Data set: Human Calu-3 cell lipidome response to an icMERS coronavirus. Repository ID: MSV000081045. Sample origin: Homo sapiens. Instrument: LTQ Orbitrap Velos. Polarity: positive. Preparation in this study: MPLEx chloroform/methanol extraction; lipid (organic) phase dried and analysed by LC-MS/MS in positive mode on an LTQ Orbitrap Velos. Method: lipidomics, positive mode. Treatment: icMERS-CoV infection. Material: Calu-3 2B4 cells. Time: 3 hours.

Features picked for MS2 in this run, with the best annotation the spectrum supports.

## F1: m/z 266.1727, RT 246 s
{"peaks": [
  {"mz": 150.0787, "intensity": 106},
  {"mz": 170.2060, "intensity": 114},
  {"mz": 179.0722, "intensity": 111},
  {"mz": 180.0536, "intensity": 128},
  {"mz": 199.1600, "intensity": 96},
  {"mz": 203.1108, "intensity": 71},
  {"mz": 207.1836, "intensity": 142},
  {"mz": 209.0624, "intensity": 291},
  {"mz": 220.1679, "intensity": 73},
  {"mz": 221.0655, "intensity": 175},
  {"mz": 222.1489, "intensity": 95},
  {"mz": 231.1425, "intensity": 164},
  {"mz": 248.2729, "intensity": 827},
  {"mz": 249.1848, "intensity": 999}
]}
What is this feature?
No annotation.

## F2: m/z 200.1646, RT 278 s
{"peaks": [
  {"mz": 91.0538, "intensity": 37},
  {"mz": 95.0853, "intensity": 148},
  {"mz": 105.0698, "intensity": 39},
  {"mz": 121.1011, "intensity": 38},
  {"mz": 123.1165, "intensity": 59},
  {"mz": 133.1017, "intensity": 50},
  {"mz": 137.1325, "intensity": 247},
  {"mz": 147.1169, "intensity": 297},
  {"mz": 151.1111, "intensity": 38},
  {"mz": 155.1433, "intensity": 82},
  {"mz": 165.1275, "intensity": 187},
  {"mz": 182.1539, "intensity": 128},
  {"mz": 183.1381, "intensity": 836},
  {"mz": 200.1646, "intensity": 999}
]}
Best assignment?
Ion formula C11H22NO2+; adduct and structure open. Confidence 0.97.
Peaks: 200.1646 C11H22NO2+ (precursor); 183.1381 C11H19O2+ (NH3 lost); 182.1539 C11H20NO+ (H2O lost); 165.1275 C11H17O+ (H2O + NH3 lost); 155.1433 C10H19O+ (CH3NO lost); 151.1111 C10H15O+ (CH7NO lost); 147.1169 C11H15+ (2 H2O + NH3 lost); 137.1325 C10H17+ (CH5NO2 lost); 133.1017 C10H13+ (CH9NO2 lost); 123.1165 C9H15+ (C2H7NO2 lost); 121.1011 C9H13+ (C2H9NO2 lost); 105.0698 C8H9+ (C3H13NO2 lost); 95.0853 C7H11+ (C4H11NO2 lost); 91.0538 C7H7+ (C4H15NO2 lost)

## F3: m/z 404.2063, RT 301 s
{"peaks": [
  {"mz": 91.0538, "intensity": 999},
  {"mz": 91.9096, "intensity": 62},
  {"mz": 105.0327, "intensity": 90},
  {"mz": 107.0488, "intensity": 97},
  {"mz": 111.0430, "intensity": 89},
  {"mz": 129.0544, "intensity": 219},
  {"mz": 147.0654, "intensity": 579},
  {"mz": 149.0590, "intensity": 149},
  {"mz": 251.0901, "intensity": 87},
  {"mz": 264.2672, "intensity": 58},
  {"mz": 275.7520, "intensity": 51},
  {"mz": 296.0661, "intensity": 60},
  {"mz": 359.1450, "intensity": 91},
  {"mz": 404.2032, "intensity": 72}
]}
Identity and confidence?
Ion formula C22H30NO6+; adduct and structure open. Confidence 0.94.
Peaks: 404.2032 C22H30NO6+ (precursor); 149.0590 C9H9O2+; 147.0654 C6H11O4+; 129.0544 C6H9O3+; 111.0430 C6H7O2+; 107.0488 C7H7O+; 105.0327 C7H5O+; 91.0538 C7H7+

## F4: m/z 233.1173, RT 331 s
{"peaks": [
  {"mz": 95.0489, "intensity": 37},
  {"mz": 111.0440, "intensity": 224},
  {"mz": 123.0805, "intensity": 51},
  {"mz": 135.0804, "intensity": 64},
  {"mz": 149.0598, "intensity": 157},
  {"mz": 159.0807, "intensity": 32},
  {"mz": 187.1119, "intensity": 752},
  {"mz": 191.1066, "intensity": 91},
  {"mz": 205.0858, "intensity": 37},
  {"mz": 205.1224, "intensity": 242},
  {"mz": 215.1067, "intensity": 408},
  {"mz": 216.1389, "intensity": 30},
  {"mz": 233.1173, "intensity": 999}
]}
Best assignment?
C14H17O3+; most likely C14H16O3 as [M+H]+. No structure assigned. Confidence 0.70.
Peaks: 233.1173 C14H17O3+ (precursor); 215.1067 C14H15O2+ (H2O lost); 205.1224 C13H17O2+ (CO lost); 205.0858 C12H13O3+ (C2H4 lost); 191.1066 C12H15O2+ (C2H2O lost); 187.1119 C13H15O+ (CH2O2 lost); 159.0807 C11H11O+ (C3H6O2 lost); 149.0598 C9H9O2+ (C5H8O lost); 135.0804 C9H11O+ (C5H6O2 lost); 123.0805 C8H11O+ (C6H6O2 lost); 111.0440 C6H7O2+ (C8H10O lost); 95.0489 C6H7O+ (C8H10O2 lost)

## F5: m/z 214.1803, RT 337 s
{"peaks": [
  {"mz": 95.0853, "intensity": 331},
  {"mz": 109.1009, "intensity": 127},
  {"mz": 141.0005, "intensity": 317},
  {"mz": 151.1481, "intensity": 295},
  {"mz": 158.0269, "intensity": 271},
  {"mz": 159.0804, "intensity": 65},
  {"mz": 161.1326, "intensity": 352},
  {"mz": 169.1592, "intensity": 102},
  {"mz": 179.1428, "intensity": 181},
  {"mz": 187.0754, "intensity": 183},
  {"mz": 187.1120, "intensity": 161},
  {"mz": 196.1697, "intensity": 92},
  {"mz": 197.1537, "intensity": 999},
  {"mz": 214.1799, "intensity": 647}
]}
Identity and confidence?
Ion formula C12H24NO2+; adduct and structure open. Confidence 0.95.
Peaks: 214.1799 C12H24NO2+ (precursor); 197.1537 C12H21O2+ (NH3 lost); 196.1697 C12H22NO+ (H2O lost); 179.1428 C12H19O+ (H2O + NH3 lost); 169.1592 C11H21O+ (CH3NO lost); 161.1326 C12H17+ (2 H2O + NH3 lost); 151.1481 C11H19+ (CH5NO2 lost); 109.1009 C8H13+ (C4H11NO2 lost); 95.0853 C7H11+ (C5H13NO2 lost)

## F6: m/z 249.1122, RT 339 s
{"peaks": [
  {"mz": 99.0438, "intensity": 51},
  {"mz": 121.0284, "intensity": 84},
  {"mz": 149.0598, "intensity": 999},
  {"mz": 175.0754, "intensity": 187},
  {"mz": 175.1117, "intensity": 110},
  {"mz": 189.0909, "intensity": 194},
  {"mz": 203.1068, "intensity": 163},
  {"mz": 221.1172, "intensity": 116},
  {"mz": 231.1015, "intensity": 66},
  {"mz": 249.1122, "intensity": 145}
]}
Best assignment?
Ion formula C14H17O4+; adduct and structure open. Confidence 1.00.
Peaks: 249.1122 C14H17O4+ (precursor); 231.1015 C14H15O3+ (H2O lost); 221.1172 C13H17O3+ (CO lost); 203.1068 C13H15O2+ (CH2O2 lost); 189.0909 C12H13O2+ (C2H4O2 lost); 175.1117 C12H15O+ (C2H2O3 lost); 175.0754 C11H11O2+ (C3H6O2 lost); 149.0598 C9H9O2+ (C5H8O2 lost); 121.0284 C7H5O2+ (C7H12O2 lost); 99.0438 C5H7O2+ (C9H10O2 lost)

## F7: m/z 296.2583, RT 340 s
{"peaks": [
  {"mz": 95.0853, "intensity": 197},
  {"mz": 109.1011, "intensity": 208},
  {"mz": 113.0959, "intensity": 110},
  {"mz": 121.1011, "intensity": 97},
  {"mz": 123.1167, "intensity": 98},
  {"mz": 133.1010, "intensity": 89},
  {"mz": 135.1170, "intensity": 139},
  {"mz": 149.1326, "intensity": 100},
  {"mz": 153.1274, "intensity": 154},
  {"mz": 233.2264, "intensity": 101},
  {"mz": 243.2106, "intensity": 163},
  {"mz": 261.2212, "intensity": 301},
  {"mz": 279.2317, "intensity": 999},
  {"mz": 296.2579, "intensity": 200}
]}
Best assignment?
Ion formula C18H34NO2+; adduct and structure open. Confidence 1.00.
Peaks: 296.2579 C18H34NO2+ (precursor); 279.2317 C18H31O2+ (NH3 lost); 261.2212 C18H29O+ (H2O + NH3 lost); 243.2106 C18H27+ (2 H2O + NH3 lost); 233.2264 C17H29+ (CH5NO2 lost); 153.1274 C10H17O+ (C8H17NO lost); 149.1326 C11H17+ (C7H17NO2 lost); 135.1170 C10H15+ (C8H19NO2 lost); 133.1010 C10H13+ (C8H21NO2 lost); 123.1167 C9H15+ (C9H19NO2 lost); 121.1011 C9H13+ (C9H21NO2 lost); 113.0959 C7H13O+ (C11H21NO lost); 109.1011 C8H13+ (C10H21NO2 lost); 95.0853 C7H11+

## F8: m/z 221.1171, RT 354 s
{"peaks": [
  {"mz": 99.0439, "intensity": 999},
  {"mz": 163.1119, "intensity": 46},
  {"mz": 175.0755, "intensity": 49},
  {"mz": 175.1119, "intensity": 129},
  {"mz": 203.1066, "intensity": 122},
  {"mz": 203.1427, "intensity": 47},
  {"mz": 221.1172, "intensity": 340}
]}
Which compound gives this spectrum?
Ion formula C13H17O3+; adduct and structure open. Confidence 1.00.
Peaks: 221.1172 C13H17O3+ (precursor); 203.1066 C13H15O2+ (H2O lost); 175.1119 C12H15O+ (CH2O2 lost); 175.0755 C11H11O2+ (C2H6O lost); 163.1119 C11H15O+ (C2H2O2 lost); 99.0439 C5H7O2+ (C8H10O lost)

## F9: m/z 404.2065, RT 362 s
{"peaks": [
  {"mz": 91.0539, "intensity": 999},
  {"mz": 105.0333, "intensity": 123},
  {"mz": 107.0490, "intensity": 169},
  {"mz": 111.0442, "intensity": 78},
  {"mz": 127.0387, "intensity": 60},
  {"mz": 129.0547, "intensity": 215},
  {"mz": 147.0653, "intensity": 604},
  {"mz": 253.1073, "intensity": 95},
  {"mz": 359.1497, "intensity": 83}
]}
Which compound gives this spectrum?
Ion formula C22H30NO6+; adduct and structure open. Confidence 0.94.
Peaks: 359.1497 C20H23O6+ (C2H7N lost); 253.1073 C13H17O5+ (C9H13NO lost); 147.0653 C6H11O4+; 129.0547 C6H9O3+; 127.0387 C6H7O3+; 111.0442 C6H7O2+; 107.0490 C7H7O+; 105.0333 C7H5O+; 91.0539 C7H7+

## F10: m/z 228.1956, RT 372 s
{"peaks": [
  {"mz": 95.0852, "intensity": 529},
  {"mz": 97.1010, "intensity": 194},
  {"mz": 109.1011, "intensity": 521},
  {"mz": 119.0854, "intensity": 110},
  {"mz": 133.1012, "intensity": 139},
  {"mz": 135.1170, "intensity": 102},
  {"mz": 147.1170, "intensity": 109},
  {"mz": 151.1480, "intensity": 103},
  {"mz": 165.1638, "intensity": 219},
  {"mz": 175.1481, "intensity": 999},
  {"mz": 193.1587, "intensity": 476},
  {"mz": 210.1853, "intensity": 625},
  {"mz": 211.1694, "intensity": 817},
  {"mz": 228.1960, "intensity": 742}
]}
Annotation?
Ion formula C13H26NO2+; adduct and structure open. Class: Fatty Acyls. Confidence 1.00.
Peaks: 228.1960 C13H26NO2+ (precursor); 211.1694 C13H23O2+ (NH3 lost); 210.1853 C13H24NO+ (H2O lost); 193.1587 C13H21O+ (H2O + NH3 lost); 175.1481 C13H19+ (2 H2O + NH3 lost); 165.1638 C12H21+ (CH5NO2 lost); 151.1480 C11H19+ (C2H7NO2 lost); 147.1170 C11H15+ (C2H11NO2 lost); 135.1170 C10H15+ (C3H11NO2 lost); 133.1012 C10H13+ (C3H13NO2 lost); 119.0854 C9H11+ (C4H15NO2 lost); 109.1011 C8H13+ (C5H13NO2 lost); 97.1010 C7H13+ (C6H13NO2 lost); 95.0852 C7H11+ (C6H15NO2 lost)

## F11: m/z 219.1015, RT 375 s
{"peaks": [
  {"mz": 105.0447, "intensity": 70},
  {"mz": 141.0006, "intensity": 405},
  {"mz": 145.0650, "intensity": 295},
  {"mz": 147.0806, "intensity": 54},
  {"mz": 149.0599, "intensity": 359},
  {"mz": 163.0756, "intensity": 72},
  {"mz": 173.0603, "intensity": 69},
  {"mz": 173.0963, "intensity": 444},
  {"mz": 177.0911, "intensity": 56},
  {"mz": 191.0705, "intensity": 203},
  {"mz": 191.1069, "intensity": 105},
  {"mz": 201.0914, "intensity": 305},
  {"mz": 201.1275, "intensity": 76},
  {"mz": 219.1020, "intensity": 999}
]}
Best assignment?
Ion formula C13H15O3+; adduct and structure open. Confidence 1.00.
Peaks: 219.1020 C13H15O3+ (precursor); 201.0914 C13H13O2+ (H2O lost); 191.1069 C12H15O2+ (CO lost); 191.0705 C11H11O3+ (C2H4 lost); 177.0911 C11H13O2+ (C2H2O lost); 173.0963 C12H13O+ (CH2O2 lost); 173.0603 C11H9O2+ (C2H6O lost); 163.0756 C10H11O2+ (C3H4O lost); 149.0599 C9H9O2+ (C4H6O lost); 147.0806 C10H11O+ (C3H4O2 lost); 145.0650 C10H9O+ (C3H6O2 lost)

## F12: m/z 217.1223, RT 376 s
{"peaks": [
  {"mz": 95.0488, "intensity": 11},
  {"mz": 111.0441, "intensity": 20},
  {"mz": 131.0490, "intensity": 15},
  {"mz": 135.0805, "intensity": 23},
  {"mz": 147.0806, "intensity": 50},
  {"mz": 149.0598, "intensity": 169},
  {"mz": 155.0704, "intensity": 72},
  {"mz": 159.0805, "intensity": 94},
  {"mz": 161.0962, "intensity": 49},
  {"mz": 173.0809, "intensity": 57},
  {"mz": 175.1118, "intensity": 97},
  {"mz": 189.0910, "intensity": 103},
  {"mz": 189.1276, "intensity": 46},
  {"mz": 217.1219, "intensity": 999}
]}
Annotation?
Ion formula C14H17O2+; adduct and structure open. Confidence 0.99.
Peaks: 217.1219 C14H17O2+ (precursor); 189.1276 C13H17O+ (CO lost); 189.0910 C12H13O2+ (C2H4 lost); 175.1118 C12H15O+ (C2H2O lost); 161.0962 C11H13O+ (C3H4O lost); 159.0805 C11H11O+ (C3H6O lost); 149.0598 C9H9O2+ (C5H8 lost); 147.0806 C10H11O+ (C4H6O lost); 135.0805 C9H11O+ (C5H6O lost); 131.0490 C9H7O+ (C5H10O lost); 111.0441 C6H7O2+ (C8H10 lost); 95.0488 C6H7O+ (C8H10O lost)

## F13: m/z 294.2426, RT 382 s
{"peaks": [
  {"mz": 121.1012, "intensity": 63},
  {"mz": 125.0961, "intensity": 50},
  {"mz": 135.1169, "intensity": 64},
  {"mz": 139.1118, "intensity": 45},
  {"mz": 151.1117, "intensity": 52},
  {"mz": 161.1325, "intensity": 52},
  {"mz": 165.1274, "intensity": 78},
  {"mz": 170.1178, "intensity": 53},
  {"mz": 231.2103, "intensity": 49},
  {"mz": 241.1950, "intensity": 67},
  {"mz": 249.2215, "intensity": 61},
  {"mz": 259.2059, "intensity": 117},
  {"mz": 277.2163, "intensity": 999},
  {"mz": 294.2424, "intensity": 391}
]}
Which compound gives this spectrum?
Ion formula C18H32NO2+; adduct and structure open. Confidence 1.00.
Peaks: 294.2424 C18H32NO2+ (precursor); 277.2163 C18H29O2+ (NH3 lost); 259.2059 C18H27O+ (H2O + NH3 lost); 249.2215 C17H29O+ (CH3NO lost); 241.1950 C18H25+ (2 H2O + NH3 lost); 231.2103 C17H27+ (CH5NO2 lost); 170.1178 C9H16NO2+ (C9H16 lost); 165.1274 C11H17O+ (C7H15NO lost); 161.1325 C12H17+ (C6H15NO2 lost); 151.1117 C10H15O+ (C8H17NO lost); 139.1118 C9H15O+ (C9H17NO lost); 135.1169 C10H15+ (C8H17NO2 lost); 125.0961 C8H13O+ (C10H19NO lost); 121.1012 C9H13+ (C9H19NO2 lost)

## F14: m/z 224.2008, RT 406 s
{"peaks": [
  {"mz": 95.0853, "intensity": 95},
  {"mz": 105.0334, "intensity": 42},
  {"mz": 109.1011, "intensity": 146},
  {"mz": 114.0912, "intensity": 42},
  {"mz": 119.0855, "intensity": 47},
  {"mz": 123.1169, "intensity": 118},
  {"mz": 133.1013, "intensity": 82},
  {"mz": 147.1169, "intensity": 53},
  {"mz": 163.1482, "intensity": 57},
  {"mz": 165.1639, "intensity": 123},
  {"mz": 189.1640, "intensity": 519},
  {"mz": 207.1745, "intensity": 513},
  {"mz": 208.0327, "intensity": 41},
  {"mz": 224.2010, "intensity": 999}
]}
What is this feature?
Ion formula C14H26NO+; adduct and structure open. Confidence 0.99.
Peaks: 224.2010 C14H26NO+ (precursor); 207.1745 C14H23O+ (NH3 lost); 189.1640 C14H21+ (H2O + NH3 lost); 165.1639 C12H21+ (C2H5NO lost); 163.1482 C12H19+ (C2H7NO lost); 147.1169 C11H15+ (C3H11NO lost); 123.1169 C9H15+ (C5H11NO lost); 119.0855 C9H11+ (C5H15NO lost); 114.0912 C6H12NO+ (C8H14 lost); 109.1011 C8H13+ (C6H13NO lost); 95.0853 C7H11+ (C7H15NO lost)

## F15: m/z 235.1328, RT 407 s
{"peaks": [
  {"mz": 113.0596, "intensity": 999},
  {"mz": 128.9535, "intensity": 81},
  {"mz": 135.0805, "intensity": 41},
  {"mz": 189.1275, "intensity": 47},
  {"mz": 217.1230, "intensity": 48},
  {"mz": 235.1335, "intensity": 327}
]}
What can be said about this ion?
Ion formula C14H19O3+; adduct and structure open. Confidence 0.99.
Peaks: 235.1335 C14H19O3+ (precursor); 217.1230 C14H17O2+ (H2O lost); 189.1275 C13H17O+ (CH2O2 lost); 135.0805 C9H11O+ (C5H8O2 lost); 113.0596 C6H9O2+ (C8H10O lost)

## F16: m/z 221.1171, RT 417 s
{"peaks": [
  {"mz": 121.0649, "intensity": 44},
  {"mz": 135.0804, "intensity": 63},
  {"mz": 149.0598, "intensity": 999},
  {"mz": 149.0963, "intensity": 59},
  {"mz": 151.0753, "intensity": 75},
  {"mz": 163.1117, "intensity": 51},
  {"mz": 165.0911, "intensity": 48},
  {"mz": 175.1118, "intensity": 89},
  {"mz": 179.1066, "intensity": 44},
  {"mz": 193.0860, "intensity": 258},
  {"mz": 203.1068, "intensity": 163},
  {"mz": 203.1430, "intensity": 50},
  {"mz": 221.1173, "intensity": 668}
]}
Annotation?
Ion formula C13H17O3+; adduct and structure open. Confidence 1.00.
Peaks: 221.1173 C13H17O3+ (precursor); 203.1068 C13H15O2+ (H2O lost); 193.0860 C11H13O3+ (C2H4 lost); 179.1066 C11H15O2+ (C2H2O lost); 175.1118 C12H15O+ (CH2O2 lost); 165.0911 C10H13O2+ (C3H4O lost); 163.1117 C11H15O+ (C2H2O2 lost); 151.0753 C9H11O2+ (C4H6O lost); 149.0963 C10H13O+ (C3H4O2 lost); 149.0598 C9H9O2+ (C4H8O lost); 135.0804 C9H11O+ (C4H6O2 lost); 121.0649 C8H9O+ (C5H8O2 lost)

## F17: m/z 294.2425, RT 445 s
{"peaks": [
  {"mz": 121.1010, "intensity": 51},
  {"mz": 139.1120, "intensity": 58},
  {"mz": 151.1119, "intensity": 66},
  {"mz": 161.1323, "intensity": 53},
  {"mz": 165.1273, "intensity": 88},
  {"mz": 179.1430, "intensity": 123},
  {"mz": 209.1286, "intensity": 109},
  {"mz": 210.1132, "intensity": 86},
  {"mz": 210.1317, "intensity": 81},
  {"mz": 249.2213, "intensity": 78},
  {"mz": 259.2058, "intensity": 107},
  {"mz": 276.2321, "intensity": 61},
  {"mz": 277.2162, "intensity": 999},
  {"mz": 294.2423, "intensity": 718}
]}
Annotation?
Ion formula C18H32NO2+; adduct and structure open. Confidence 1.00.
Peaks: 294.2423 C18H32NO2+ (precursor); 277.2162 C18H29O2+ (NH3 lost); 276.2321 C18H30NO+ (H2O lost); 259.2058 C18H27O+ (H2O + NH3 lost); 249.2213 C17H29O+ (CH3NO lost); 179.1430 C12H19O+ (C6H13NO lost); 165.1273 C11H17O+ (C7H15NO lost); 161.1323 C12H17+ (C6H15NO2 lost); 151.1119 C10H15O+ (C8H17NO lost); 139.1120 C9H15O+ (C9H17NO lost); 121.1010 C9H13+ (C9H19NO2 lost)

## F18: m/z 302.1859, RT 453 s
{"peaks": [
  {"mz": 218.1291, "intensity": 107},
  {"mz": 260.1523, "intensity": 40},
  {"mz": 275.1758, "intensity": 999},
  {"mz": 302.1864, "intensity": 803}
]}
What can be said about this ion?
C17H24N3O2+; most likely C17H23N3O2 as [M+H]+. No structure assigned. Confidence 0.95.
Peaks: 302.1864 C17H24N3O2+ (precursor); 275.1758 C16H23N2O2+ (HCN lost); 218.1291 C12H16N3O+ (C5H8O lost)

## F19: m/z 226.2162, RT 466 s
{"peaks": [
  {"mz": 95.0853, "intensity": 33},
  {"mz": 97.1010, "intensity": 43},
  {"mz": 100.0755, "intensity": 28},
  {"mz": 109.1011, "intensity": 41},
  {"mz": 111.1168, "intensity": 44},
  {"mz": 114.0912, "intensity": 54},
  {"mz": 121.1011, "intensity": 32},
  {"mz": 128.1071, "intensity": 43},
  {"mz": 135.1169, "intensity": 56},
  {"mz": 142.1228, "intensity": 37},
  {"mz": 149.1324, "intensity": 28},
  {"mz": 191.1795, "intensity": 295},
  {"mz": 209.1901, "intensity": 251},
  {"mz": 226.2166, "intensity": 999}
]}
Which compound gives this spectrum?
Ion formula C14H28NO+; adduct and structure open. Confidence 0.92.
Peaks: 226.2166 C14H28NO+ (precursor); 209.1901 C14H25O+ (NH3 lost); 191.1795 C14H23+ (H2O + NH3 lost); 149.1324 C11H17+ (C3H11NO lost); 142.1228 C8H16NO+ (C6H12 lost); 128.1071 C7H14NO+ (C7H14 lost); 121.1011 C9H13+ (C5H15NO lost); 114.0912 C6H12NO+ (C8H16 lost); 111.1168 C8H15+ (C6H13NO lost); 109.1011 C8H13+ (C6H15NO lost); 100.0755 C5H10NO+ (C9H18 lost); 97.1010 C7H13+ (C7H15NO lost); 95.0853 C7H11+ (C7H17NO lost)

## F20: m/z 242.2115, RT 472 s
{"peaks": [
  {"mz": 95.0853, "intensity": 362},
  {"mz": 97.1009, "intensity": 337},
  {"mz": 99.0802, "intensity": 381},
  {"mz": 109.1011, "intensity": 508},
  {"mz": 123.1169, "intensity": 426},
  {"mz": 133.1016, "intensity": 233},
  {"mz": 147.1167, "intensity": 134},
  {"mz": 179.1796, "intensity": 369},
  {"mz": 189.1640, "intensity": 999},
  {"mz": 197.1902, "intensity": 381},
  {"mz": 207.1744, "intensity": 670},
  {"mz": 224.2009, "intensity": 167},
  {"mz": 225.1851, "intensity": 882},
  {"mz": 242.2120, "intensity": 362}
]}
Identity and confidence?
Ion formula C14H28NO2+; adduct and structure open. Confidence 0.99.
Peaks: 242.2120 C14H28NO2+ (precursor); 225.1851 C14H25O2+ (NH3 lost); 224.2009 C14H26NO+ (H2O lost); 207.1744 C14H23O+ (H2O + NH3 lost); 197.1902 C13H25O+ (CH3NO lost); 189.1640 C14H21+ (2 H2O + NH3 lost); 179.1796 C13H23+ (CH5NO2 lost); 147.1167 C11H15+ (C3H13NO2 lost); 133.1016 C10H13+ (C4H15NO2 lost); 123.1169 C9H15+ (C5H13NO2 lost); 109.1011 C8H13+ (C6H15NO2 lost); 99.0802 C6H11O+ (C8H17NO lost); 97.1009 C7H13+ (C7H15NO2 lost); 95.0853 C7H11+ (C7H17NO2 lost)

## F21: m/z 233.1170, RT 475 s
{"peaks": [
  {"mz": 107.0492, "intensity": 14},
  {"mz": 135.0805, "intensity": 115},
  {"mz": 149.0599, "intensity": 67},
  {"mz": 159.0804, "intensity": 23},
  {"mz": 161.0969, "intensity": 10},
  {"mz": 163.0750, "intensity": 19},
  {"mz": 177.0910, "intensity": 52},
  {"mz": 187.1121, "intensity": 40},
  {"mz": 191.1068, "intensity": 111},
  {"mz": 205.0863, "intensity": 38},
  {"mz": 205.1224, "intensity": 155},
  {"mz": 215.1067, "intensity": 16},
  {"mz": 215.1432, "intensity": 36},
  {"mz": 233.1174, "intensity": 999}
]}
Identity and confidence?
Ion formula C14H17O3+; adduct and structure open. Confidence 0.99.
Peaks: 233.1174 C14H17O3+ (precursor); 215.1067 C14H15O2+ (H2O lost); 205.1224 C13H17O2+ (CO lost); 205.0863 C12H13O3+ (C2H4 lost); 191.1068 C12H15O2+ (C2H2O lost); 187.1121 C13H15O+ (CH2O2 lost); 177.0910 C11H13O2+ (C3H4O lost); 163.0750 C10H11O2+ (C4H6O lost); 161.0969 C11H13O+ (C3H4O2 lost); 159.0804 C11H11O+ (C3H6O2 lost); 149.0599 C9H9O2+ (C5H8O lost); 135.0805 C9H11O+ (C5H6O2 lost); 107.0492 C7H7O+ (C7H10O2 lost)

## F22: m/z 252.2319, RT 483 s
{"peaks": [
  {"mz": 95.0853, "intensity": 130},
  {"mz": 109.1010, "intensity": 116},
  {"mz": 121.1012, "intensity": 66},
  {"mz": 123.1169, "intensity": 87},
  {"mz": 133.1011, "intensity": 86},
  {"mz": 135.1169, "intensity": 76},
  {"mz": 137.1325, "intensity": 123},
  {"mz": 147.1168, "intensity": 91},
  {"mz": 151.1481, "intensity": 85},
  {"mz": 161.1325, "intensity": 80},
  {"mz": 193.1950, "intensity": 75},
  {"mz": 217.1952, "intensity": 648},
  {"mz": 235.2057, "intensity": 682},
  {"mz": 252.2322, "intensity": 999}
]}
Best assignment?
Ion formula C16H30NO+; adduct and structure open. Confidence 0.98.
Peaks: 252.2322 C16H30NO+ (precursor); 235.2057 C16H27O+ (NH3 lost); 217.1952 C16H25+ (H2O + NH3 lost); 193.1950 C14H25+ (C2H5NO lost); 151.1481 C11H19+ (C5H11NO lost); 137.1325 C10H17+ (C6H13NO lost); 135.1169 C10H15+ (C6H15NO lost); 133.1011 C10H13+ (C6H17NO lost); 123.1169 C9H15+ (C7H15NO lost); 121.1012 C9H13+ (C7H17NO lost); 109.1010 C8H13+ (C8H17NO lost); 95.0853 C7H11+ (C9H19NO lost)

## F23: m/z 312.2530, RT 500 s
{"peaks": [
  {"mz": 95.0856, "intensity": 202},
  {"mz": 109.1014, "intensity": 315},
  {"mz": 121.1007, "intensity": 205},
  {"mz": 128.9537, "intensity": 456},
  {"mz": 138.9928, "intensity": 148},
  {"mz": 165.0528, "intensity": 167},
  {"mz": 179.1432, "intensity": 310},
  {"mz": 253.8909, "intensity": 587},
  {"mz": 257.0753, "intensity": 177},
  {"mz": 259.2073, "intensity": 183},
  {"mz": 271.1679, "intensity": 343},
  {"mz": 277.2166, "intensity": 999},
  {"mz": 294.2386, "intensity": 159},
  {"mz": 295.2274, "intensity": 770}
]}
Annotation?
Ion formula C18H34NO3+; adduct and structure open. Another ion of the same compound would help confirm this. Confidence 0.94.
Peaks: 295.2274 C18H31O3+ (NH3 lost); 277.2166 C18H29O2+ (H2O + NH3 lost); 179.1432 C12H19O+ (C6H15NO2 lost); 121.1007 C9H13+ (C9H21NO3 lost); 109.1014 C8H13+; 95.0856 C7H11+

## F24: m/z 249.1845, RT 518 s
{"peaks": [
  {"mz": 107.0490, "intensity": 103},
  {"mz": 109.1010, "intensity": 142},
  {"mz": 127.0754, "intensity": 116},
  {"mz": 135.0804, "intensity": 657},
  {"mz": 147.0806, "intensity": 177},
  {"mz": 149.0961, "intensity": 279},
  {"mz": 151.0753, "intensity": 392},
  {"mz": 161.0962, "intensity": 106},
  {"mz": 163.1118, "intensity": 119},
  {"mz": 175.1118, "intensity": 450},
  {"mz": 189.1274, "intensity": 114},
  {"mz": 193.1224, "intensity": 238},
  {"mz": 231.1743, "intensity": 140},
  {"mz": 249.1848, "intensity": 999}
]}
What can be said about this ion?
Ion formula C16H25O2+; adduct and structure open. Confidence 1.00.
Peaks: 249.1848 C16H25O2+ (precursor); 231.1743 C16H23O+ (H2O lost); 193.1224 C12H17O2+ (C4H8 lost); 189.1274 C13H17O+ (C3H8O lost); 175.1118 C12H15O+ (C4H10O lost); 163.1118 C11H15O+ (C5H10O lost); 161.0962 C11H13O+ (C5H12O lost); 151.0753 C9H11O2+ (C7H14 lost); 149.0961 C10H13O+ (C6H12O lost); 147.0806 C10H11O+ (C6H14O lost); 135.0804 C9H11O+ (C7H14O lost); 127.0754 C7H11O2+ (C9H14 lost); 109.1010 C8H13+ (C8H12O2 lost); 107.0490 C7H7O+ (C9H18O lost)

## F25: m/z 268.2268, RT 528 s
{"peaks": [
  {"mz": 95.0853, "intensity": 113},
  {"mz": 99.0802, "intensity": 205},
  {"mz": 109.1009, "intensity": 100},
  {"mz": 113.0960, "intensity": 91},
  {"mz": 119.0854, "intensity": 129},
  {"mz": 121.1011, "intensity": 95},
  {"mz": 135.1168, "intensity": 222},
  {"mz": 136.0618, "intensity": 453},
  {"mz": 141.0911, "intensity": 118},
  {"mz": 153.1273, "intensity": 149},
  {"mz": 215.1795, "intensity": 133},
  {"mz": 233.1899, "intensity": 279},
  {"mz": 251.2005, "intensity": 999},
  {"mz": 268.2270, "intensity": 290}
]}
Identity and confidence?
Ion formula C16H30NO2+; adduct and structure open. Confidence 0.99.
Peaks: 268.2270 C16H30NO2+ (precursor); 251.2005 C16H27O2+ (NH3 lost); 233.1899 C16H25O+ (H2O + NH3 lost); 215.1795 C16H23+ (2 H2O + NH3 lost); 153.1273 C10H17O+ (C6H13NO lost); 141.0911 C8H13O2+ (C8H17N lost); 135.1168 C10H15+ (C6H15NO2 lost); 121.1011 C9H13+ (C7H17NO2 lost); 119.0854 C9H11+ (C7H19NO2 lost); 113.0960 C7H13O+ (C9H17NO lost); 109.1009 C8H13+ (C8H17NO2 lost); 99.0802 C6H11O+ (C10H19NO lost); 95.0853 C7H11+ (C9H19NO2 lost)

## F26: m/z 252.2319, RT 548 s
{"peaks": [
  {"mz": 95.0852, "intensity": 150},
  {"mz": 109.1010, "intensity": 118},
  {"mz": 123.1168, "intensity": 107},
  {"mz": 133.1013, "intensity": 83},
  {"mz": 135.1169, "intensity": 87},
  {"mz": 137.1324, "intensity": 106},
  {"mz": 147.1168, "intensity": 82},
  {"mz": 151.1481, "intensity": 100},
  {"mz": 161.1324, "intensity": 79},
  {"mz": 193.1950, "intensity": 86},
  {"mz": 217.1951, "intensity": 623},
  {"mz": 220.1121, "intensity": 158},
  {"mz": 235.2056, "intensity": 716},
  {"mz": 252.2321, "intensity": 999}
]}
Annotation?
Ion formula C16H30NO+; adduct and structure open. Confidence 0.98.
Peaks: 252.2321 C16H30NO+ (precursor); 235.2056 C16H27O+ (NH3 lost); 217.1951 C16H25+ (H2O + NH3 lost); 193.1950 C14H25+ (C2H5NO lost); 151.1481 C11H19+ (C5H11NO lost); 137.1324 C10H17+ (C6H13NO lost); 135.1169 C10H15+ (C6H15NO lost); 133.1013 C10H13+ (C6H17NO lost); 123.1168 C9H15+ (C7H15NO lost); 109.1010 C8H13+ (C8H17NO lost); 95.0852 C7H11+ (C9H19NO lost)

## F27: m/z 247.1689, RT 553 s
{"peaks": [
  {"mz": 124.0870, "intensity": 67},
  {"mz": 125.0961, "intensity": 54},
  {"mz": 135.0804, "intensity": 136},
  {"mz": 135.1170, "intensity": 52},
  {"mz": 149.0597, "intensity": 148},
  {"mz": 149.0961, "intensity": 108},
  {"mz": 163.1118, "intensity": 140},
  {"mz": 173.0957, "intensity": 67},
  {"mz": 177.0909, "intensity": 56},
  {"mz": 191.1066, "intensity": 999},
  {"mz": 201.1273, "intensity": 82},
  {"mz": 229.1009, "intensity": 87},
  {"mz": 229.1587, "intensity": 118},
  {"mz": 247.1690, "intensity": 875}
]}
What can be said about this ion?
Ion formula C16H23O2+; adduct and structure open. Confidence 1.00.
Peaks: 247.1690 C16H23O2+ (precursor); 229.1587 C16H21O+ (H2O lost); 201.1273 C14H17O+ (C2H6O lost); 191.1066 C12H15O2+ (C4H8 lost); 177.0909 C11H13O2+ (C5H10 lost); 173.0957 C12H13O+ (C4H10O lost); 163.1118 C11H15O+ (C5H8O lost); 149.0961 C10H13O+ (C6H10O lost); 149.0597 C9H9O2+ (C7H14 lost); 135.1170 C10H15+ (C6H8O2 lost); 135.0804 C9H11O+ (C7H12O lost); 125.0961 C8H13O+ (C8H10O lost)

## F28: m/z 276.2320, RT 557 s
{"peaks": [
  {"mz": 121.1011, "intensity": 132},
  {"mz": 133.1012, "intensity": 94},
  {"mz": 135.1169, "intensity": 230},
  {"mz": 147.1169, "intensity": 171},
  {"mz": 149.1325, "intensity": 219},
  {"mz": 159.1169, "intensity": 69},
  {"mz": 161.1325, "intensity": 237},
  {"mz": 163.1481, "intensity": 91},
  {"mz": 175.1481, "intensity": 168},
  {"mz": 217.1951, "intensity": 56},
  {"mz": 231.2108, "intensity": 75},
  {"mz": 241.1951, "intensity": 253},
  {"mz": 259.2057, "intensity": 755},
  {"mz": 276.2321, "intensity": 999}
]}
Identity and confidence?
Ion formula C18H30NO+; adduct and structure open. Confidence 0.98.
Peaks: 276.2321 C18H30NO+ (precursor); 259.2057 C18H27O+ (NH3 lost); 241.1951 C18H25+ (H2O + NH3 lost); 231.2108 C17H27+ (CH3NO lost); 217.1951 C16H25+ (C2H5NO lost); 175.1481 C13H19+ (C5H11NO lost); 163.1481 C12H19+ (C6H11NO lost); 161.1325 C12H17+ (C6H13NO lost); 159.1169 C12H15+ (C6H15NO lost); 149.1325 C11H17+ (C7H13NO lost); 147.1169 C11H15+ (C7H15NO lost); 135.1169 C10H15+ (C8H15NO lost); 133.1012 C10H13+ (C8H17NO lost); 121.1011 C9H13+ (C9H17NO lost)

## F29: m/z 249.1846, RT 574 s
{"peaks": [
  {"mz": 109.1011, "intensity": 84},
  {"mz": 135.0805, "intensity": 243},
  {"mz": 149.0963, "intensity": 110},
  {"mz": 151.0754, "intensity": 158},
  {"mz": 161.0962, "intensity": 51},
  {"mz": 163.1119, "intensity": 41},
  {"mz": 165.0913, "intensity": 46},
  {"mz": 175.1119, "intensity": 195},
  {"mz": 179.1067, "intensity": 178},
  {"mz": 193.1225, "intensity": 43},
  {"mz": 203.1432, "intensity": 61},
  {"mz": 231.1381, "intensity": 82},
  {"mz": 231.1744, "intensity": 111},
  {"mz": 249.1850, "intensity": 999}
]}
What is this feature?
Ion formula C16H25O2+; adduct and structure open. Confidence 1.00.
Peaks: 249.1850 C16H25O2+ (precursor); 231.1744 C16H23O+ (H2O lost); 203.1432 C14H19O+ (C2H6O lost); 193.1225 C12H17O2+ (C4H8 lost); 179.1067 C11H15O2+ (C5H10 lost); 175.1119 C12H15O+ (C4H10O lost); 165.0913 C10H13O2+ (C6H12 lost); 163.1119 C11H15O+ (C5H10O lost); 161.0962 C11H13O+ (C5H12O lost); 151.0754 C9H11O2+ (C7H14 lost); 149.0963 C10H13O+ (C6H12O lost); 135.0805 C9H11O+ (C7H14O lost); 109.1011 C8H13+ (C8H12O2 lost)

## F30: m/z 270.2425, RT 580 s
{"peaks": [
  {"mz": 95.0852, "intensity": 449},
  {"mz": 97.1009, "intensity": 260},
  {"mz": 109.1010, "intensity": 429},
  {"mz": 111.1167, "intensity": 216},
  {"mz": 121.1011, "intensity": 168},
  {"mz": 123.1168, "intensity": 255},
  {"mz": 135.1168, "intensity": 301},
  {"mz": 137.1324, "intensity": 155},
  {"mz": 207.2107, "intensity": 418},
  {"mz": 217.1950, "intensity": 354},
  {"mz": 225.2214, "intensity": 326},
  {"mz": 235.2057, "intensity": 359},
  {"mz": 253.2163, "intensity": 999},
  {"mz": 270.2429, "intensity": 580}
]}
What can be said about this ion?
Ion formula C16H32NO2+; adduct and structure open. Confidence 0.99.
Peaks: 270.2429 C16H32NO2+ (precursor); 253.2163 C16H29O2+ (NH3 lost); 235.2057 C16H27O+ (H2O + NH3 lost); 225.2214 C15H29O+ (CH3NO lost); 217.1950 C16H25+ (2 H2O + NH3 lost); 207.2107 C15H27+ (CH5NO2 lost); 137.1324 C10H17+ (C6H15NO2 lost); 135.1168 C10H15+ (C6H17NO2 lost); 123.1168 C9H15+ (C7H17NO2 lost); 121.1011 C9H13+ (C7H19NO2 lost); 111.1167 C8H15+ (C8H17NO2 lost); 109.1010 C8H13+ (C8H19NO2 lost); 97.1009 C7H13+ (C9H19NO2 lost); 95.0852 C7H11+ (C9H21NO2 lost)

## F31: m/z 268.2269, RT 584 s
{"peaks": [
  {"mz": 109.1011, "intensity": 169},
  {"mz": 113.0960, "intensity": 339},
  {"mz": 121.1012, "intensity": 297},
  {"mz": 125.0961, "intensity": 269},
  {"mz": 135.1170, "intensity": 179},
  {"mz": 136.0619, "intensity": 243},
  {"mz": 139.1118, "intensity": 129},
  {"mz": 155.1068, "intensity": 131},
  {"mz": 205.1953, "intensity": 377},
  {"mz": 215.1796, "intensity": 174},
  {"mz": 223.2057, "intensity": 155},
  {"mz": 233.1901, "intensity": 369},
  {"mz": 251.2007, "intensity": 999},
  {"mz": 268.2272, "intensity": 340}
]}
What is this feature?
Ion formula C16H30NO2+; adduct and structure open. Confidence 0.99.
Peaks: 268.2272 C16H30NO2+ (precursor); 251.2007 C16H27O2+ (NH3 lost); 233.1901 C16H25O+ (H2O + NH3 lost); 223.2057 C15H27O+ (CH3NO lost); 215.1796 C16H23+ (2 H2O + NH3 lost); 205.1953 C15H25+ (CH5NO2 lost); 155.1068 C9H15O2+ (C7H15N lost); 139.1118 C9H15O+ (C7H15NO lost); 135.1170 C10H15+ (C6H15NO2 lost); 125.0961 C8H13O+ (C8H17NO lost); 121.1012 C9H13+ (C7H17NO2 lost); 113.0960 C7H13O+ (C9H17NO lost); 109.1011 C8H13+ (C8H17NO2 lost)

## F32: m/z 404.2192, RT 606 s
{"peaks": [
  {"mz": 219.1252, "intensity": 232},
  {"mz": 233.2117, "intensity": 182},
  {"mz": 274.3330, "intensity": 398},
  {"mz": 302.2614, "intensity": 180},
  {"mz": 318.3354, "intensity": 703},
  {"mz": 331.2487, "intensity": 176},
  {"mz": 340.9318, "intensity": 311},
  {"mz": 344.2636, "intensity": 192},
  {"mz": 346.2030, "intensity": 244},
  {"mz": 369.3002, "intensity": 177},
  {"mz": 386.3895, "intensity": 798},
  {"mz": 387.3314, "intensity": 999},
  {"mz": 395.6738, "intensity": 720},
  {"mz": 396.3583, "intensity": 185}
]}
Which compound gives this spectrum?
No annotation.

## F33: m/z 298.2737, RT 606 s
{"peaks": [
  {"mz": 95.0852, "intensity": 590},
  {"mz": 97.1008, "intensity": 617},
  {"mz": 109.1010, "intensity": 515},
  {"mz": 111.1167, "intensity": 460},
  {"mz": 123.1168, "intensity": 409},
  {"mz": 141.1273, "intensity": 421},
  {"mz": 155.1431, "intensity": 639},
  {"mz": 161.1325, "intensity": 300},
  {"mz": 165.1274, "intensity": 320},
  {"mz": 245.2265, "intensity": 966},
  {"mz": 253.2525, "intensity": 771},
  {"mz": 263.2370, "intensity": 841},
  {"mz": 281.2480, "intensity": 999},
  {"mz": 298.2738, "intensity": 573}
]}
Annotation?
Ion formula C18H36NO2+; adduct and structure open. Confidence 0.98.
Peaks: 298.2738 C18H36NO2+ (precursor); 281.2480 C18H33O2+ (NH3 lost); 263.2370 C18H31O+ (H2O + NH3 lost); 253.2525 C17H33O+ (CH3NO lost); 245.2265 C18H29+ (2 H2O + NH3 lost); 161.1325 C12H17+ (C6H19NO2 lost); 155.1431 C10H19O+ (C8H17NO lost); 141.1273 C9H17O+ (C9H19NO lost); 123.1168 C9H15+ (C9H21NO2 lost); 111.1167 C8H15+ (C10H21NO2 lost); 109.1010 C8H13+ (C10H23NO2 lost); 97.1008 C7H13+; 95.0852 C7H11+
Chance of each structure for C18H35NO2 [M+H]+: 10-oxooctadecanamide, CCCCCCCCC(=O)CCCCCCCCC(N)=O 0.42; 8-(3-octyloxiran-2-yl)octanamide, CCCCCCCCC1OC1CCCCCCCC(N)=O 0.08; not listed 0.50
